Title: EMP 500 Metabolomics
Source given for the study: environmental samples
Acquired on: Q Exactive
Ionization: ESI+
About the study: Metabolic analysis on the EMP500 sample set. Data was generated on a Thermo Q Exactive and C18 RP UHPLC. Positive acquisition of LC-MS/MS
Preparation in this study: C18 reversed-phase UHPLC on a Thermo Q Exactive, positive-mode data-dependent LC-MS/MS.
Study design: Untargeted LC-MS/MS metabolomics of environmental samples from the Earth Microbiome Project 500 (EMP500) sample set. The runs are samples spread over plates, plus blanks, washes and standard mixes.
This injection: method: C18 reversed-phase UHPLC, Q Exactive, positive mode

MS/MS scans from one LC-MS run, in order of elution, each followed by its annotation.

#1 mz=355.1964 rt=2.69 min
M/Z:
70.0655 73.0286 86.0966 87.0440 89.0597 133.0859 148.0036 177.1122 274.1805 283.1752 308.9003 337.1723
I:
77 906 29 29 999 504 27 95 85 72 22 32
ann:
- [C3H5O2+] - - [C4H9O2+] [C6H13O3+] - [C8H17O4+] - [C12H27O7+] - -
Interpretation: C15H31O9+; most likely C15H30O9 as [M+H]+. No structure assigned. (p = 0.97).
Ranked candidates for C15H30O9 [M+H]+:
  O=COCCOCCOCCOCCOCCOCCOCCO (in silico): 0.22
  something else: 0.78

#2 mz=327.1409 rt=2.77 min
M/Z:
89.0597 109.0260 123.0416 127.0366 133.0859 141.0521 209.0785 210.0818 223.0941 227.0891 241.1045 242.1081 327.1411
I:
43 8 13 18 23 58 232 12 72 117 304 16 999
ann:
[C4H9O2+] - [C5H8NaO2+] [C4H8NaO3+] [C6H13O3+] [C5H10NaO3+] [C9H14NaO4+] - [C10H16NaO4+] [C9H16NaO5+] [C10H18NaO5+] - [C14H24NaO7+ (precursor)]
Interpretation: C14H24NaO7+; most likely C14H24O7 as [M+Na]+. No structure assigned. (p = 0.97)

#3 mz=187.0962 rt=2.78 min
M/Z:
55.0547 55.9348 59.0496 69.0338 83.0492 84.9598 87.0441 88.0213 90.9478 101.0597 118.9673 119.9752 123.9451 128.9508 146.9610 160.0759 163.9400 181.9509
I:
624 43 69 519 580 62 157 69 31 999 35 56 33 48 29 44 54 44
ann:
[C4H7+] - [C3H7O+] [C4H5O+] [C5H7O+] - [C4H7O2+] - - [C5H9O2+] - - - - - - - -
Interpretation: Ion formula C9H15O4+; adduct and structure open. (p = 1.00)

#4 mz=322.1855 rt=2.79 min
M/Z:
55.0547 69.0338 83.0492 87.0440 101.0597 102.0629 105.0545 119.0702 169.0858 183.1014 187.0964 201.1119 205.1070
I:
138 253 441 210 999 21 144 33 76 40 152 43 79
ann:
[C4H7+] [C4H5O+] [C5H7O+] [C4H7O2+] [C5H9O2+] - [C4H9O3+] - [C9H13O3+] - [C9H15O4+] [C10H17O4+] [C9H17O5+]
Interpretation: C14H28NO7+; most likely C14H24O7 as [M+NH4]+. No structure assigned. (p = 0.98)

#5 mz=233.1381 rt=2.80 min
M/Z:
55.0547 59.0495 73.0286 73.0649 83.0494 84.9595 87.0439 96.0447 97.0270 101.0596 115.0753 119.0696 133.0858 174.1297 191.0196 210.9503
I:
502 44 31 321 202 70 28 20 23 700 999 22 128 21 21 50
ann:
[C4H7+] [C3H7O+] [C3H5O2+] [C4H9O+] [C5H7O+] - [C4H7O2+] - - [C5H9O2+] [C6H11O2+] [C5H11O3+] [C6H13O3+] - - -
Interpretation: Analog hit: Ethylene glycol diglycidyl ether | C(COCC1CO1)OCC1CO1 | [M+H]+ | delta +58.0419 | +C3H6O. Likely C11H20O5, observed as [M+H]+. The link is tentative.

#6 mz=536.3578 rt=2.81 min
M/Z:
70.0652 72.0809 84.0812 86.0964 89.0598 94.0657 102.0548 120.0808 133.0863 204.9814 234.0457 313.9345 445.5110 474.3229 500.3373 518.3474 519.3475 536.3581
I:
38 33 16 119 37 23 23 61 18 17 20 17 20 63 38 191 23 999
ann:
[C4H8N+] [C4H10N+] [C5H10N+] [C5H12N+] - [C6H8N+] [C4H8NO2+] [C8H10N+] - - - - - [C28H44NO5+] [C30H46NO5+] [C30H48NO6+] - [C30H50NO7+ (precursor)]
Interpretation: Ion formula probably C30H50NO7+. (p = 0.62)

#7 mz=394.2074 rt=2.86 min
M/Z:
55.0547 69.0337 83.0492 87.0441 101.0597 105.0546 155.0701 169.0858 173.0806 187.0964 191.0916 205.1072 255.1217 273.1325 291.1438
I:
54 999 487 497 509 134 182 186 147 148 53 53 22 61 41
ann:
[C4H7+] [C4H5O+] [C5H7O+] [C4H7O2+] [C5H9O2+] [C4H9O3+] [C8H11O3+] [C9H13O3+] [C8H13O4+] [C9H15O4+] [C8H15O5+] [C9H17O5+] - [C13H21O6+] [C13H23O7+]
Interpretation: C17H32NO9+; most likely C17H28O9 as [M+NH4]+. No structure assigned. Likely class: Carboxylic acids and derivatives. (p = 0.99)

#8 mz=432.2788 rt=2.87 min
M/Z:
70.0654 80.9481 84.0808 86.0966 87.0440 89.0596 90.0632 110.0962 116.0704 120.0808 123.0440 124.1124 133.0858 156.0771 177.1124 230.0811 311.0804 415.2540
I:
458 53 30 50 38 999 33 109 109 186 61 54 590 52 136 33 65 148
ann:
- - - - - [C4H9O2+] - - - - [C7H7O2+] - [C6H13O3+] - [C8H17O4+] - - [C18H39O10+]
Interpretation: Ion formula C18H42NO10+; adduct and structure open. Likely class: Organooxygen compounds. (p = 1.00)

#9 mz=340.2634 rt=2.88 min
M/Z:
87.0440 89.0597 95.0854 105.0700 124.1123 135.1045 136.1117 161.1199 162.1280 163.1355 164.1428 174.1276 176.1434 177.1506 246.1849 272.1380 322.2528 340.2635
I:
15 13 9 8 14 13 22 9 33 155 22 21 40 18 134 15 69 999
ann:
- - [C7H11+] [C8H9+] [C8H14N+] - [C9H14N+] - [C11H16N+] [C11H17N+•] [C11H18N+] [C12H16N+] [C12H18N+] [C12H19N+•] [C16H24NO+] - [C23H32N+] [C23H34NO+ (precursor)]
Interpretation: C23H34NO+; most likely C23H33NO as [M+H]+. No structure assigned. (p = 0.77)

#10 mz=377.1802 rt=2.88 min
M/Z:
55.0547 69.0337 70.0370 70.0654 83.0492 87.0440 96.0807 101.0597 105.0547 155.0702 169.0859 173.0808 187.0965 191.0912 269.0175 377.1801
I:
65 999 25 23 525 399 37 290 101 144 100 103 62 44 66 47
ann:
[C4H7+] [C4H5O+] - - [C5H7O+] [C4H7O2+] - [C5H9O2+] [C4H9O3+] [C8H11O3+] [C9H13O3+] [C8H13O4+] [C9H15O4+] [C8H15O5+] - [C17H29O9+ (precursor)]
Interpretation: Ion formula C17H29O9+; adduct and structure open. Likely class: Carboxylic acids and derivatives. (p = 0.98)

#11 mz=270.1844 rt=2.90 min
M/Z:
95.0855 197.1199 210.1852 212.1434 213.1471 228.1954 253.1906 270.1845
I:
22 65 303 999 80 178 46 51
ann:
- - - [C15H18N+] - - - [C18H24NO+ (precursor)]
Interpretation: C18H24NO+; most likely C18H23NO as [M+H]+. No structure assigned. (p = 0.94).
Ranked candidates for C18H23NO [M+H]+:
  CC(=O)CCc1c(C)[nH]c2cc3c(cc12)CCCCC3: 0.14
  something else: 0.86

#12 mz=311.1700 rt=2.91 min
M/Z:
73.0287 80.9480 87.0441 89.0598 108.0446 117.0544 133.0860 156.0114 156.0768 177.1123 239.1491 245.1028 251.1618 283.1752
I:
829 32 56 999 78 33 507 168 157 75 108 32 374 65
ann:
[C3H5O2+] - [C4H7O2+] [C4H9O2+] - - [C6H13O3+] - - [C8H17O4+] [C10H23O6+] - - [C12H27O7+]
Interpretation: C13H27O8+; most likely C13H26O8 as [M+H]+. No structure assigned. Likely class: Carboxylic acids and derivatives. (p = 0.95).
Ranked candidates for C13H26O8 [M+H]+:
  O=COCCOCCOCCOCCOCCOCCO: 0.56
  O=C(O)CCOCCOCCOCCOCCOCCO: 0.03
  something else: 0.41

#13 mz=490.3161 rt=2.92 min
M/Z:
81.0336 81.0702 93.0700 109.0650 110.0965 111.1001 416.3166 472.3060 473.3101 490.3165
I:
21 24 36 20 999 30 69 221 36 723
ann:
- - - - [C7H12N+] - [C26H42NO3+] [C28H42NO5+] - [C28H44NO6+ (precursor)]
Interpretation: Ion formula C28H44NO6+; adduct and structure open. (p = 1.00)

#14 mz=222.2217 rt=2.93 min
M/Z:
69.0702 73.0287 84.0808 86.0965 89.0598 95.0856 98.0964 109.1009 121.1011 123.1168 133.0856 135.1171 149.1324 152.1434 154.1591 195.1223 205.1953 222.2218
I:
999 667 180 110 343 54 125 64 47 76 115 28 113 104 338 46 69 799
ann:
[C5H9+] - [C5H10N+] [C5H12N+] - [C7H11+] [C6H12N+] [C8H13+] [C9H13+] [C9H15+] - - [C11H17+] [C10H18N+] [C10H20N+] - [C15H25+] [C15H28N+ (precursor)]
Interpretation: C15H28N+; most likely C15H27N as [M+H]+. No structure assigned. Likely class: Organonitrogen compounds. (p = 0.90).
Ranked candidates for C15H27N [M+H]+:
  3-methyl-N,N-bis(3-methylbut-2-enyl)but-2-en-1-amine, CC(C)=CCN(CC=C(C)C)CC=C(C)C: 0.48
  something else: 0.52

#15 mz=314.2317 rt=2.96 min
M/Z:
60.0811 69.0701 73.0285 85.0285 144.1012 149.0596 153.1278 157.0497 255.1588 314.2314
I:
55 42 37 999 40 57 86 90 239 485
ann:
[C3H10N+] [C5H9+] - [C4H5O2+] [C7H14NO2+] [C9H9O2+] [C10H17O+] [C7H9O4+] [C14H23O4+] [C17H32NO4+ (precursor)]
Interpretation: Level 3: CAR 10:1 | C17H31NO4 | [M+H]+.

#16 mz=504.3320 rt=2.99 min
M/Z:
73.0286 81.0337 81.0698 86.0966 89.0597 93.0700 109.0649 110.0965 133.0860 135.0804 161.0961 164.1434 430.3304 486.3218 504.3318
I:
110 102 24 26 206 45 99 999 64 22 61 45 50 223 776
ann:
[C3H5O2+] [C5H5O+] - - - [C7H9+] [C7H9O+] [C7H12N+] - - [C11H13O+] [C11H18N+] [C27H44NO3+] [C29H44NO5+] [C29H46NO6+ (precursor)]
Interpretation: Ion formula C29H46NO6+; adduct and structure open. (p = 1.00)

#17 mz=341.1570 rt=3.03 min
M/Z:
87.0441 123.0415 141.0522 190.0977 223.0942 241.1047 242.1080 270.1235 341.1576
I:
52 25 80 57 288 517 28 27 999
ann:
[C4H7O2+] [C5H8NaO2+] [C5H10NaO3+] - [C10H16NaO4+] [C10H18NaO5+] - - [C15H26NaO7+ (precursor)]
Interpretation: C15H26NaO7+; most likely C15H26O7 as [M+Na]+. No structure assigned. (p = 0.95)

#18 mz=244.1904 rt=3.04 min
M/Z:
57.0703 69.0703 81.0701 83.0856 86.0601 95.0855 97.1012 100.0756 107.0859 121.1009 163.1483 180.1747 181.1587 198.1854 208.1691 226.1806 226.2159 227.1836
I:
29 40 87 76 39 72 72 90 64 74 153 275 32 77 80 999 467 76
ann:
- - [C6H9+] [C6H11+] - [C7H11+] [C7H13+] [C5H10NO+] [C8H11+] [C9H13+] [C12H19+] [C12H22N+] - [C12H24NO+] [C13H22NO+] [C13H24NO2+] - -
Interpretation: C13H26NO3+; most likely C13H25NO3 as [M+H]+. No structure assigned. (p = 0.97).
Ranked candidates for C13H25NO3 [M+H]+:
  13-amino-13-oxotridecanoic acid, NC(=O)CCCCCCCCCCCC(=O)O (in silico): 0.09
  N-Undecanoylglycine, CCCCCCCCCCC(=O)NCC(=O)O: 0.05
  something else: 0.86

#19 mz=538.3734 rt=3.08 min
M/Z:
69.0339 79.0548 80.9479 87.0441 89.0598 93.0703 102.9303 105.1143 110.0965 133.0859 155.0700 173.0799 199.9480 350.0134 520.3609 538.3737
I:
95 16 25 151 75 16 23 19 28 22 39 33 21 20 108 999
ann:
[C4H5O+] [C6H7+] - [C4H7O2+] - [C7H9+] - - [C7H12N+] - [C8H11O3+] [C8H13O4+] - - [C30H50NO6+] [C30H52NO7+ (precursor)]
Interpretation: Ion C30H52NO7+; neutral C30H51NO7, RDBE 6; structure open.

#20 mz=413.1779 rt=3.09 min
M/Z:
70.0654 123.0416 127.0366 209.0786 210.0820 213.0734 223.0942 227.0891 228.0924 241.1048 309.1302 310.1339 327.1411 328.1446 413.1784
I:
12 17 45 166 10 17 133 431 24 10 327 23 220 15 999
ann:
- - [C4H8NaO3+] [C9H14NaO4+] - - [C10H16NaO4+] [C9H16NaO5+] - - [C14H22NaO6+] - [C14H24NaO7+] - [C18H30NaO9+ (precursor)]
Interpretation: C18H30NaO9+; most likely C18H30O9 as [M+Na]+. No structure assigned. (p = 0.95)
